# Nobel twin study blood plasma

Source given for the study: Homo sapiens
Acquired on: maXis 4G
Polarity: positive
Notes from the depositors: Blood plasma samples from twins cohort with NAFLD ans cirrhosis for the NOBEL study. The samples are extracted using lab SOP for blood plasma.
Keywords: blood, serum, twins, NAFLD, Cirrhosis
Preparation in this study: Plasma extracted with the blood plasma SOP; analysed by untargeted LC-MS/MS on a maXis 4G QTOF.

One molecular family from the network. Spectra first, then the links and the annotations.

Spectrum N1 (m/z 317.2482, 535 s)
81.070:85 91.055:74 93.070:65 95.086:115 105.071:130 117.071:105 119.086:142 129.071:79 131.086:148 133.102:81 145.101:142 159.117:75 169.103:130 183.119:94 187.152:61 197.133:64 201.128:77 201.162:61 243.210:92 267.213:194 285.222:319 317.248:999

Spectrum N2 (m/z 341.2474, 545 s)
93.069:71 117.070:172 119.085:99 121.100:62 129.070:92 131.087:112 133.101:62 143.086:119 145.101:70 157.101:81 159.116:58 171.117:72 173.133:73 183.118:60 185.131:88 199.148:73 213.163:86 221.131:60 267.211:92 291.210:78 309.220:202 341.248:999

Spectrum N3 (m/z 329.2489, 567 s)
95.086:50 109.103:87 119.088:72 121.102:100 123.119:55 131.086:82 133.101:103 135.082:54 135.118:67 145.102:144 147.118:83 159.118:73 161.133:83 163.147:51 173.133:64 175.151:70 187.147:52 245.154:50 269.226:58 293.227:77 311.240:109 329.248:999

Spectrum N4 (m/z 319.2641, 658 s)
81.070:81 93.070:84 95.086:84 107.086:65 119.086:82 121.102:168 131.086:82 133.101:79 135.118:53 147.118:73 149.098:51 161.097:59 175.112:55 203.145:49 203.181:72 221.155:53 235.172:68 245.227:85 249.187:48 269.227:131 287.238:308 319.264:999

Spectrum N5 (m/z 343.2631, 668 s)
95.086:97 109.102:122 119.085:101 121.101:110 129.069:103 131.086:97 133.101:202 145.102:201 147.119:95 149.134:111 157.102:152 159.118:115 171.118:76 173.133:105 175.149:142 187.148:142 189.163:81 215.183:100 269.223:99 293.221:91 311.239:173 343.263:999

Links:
N1 to N4: +2.016, +H2
N1 to N2: +23.999, +C2
N2 to N5: +2.016, +H2
N3 to N5: +14.014, +CH2

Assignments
N4: FA 20:4 methyl ester, C21H34O2, [M+H]+ (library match). The chain is known only by its carbons and double bonds. Class: fatty acid ester.
N1: Assigned ions: 285.222 C20H29O+, 267.213 C20H27+. Likely formula C21H32O2 ([M+H]+, ion C21H33O2+). Likely class: Fatty Acyls.
N2: Peaks explained: 309.220 C22H29O+, 143.086 C11H11+, 119.085 C9H11+, 117.070 C9H9+. The ion is C23H33O2+.
N5: The ion is C23H35O2+.
N3: The ion is C22H33O2+.
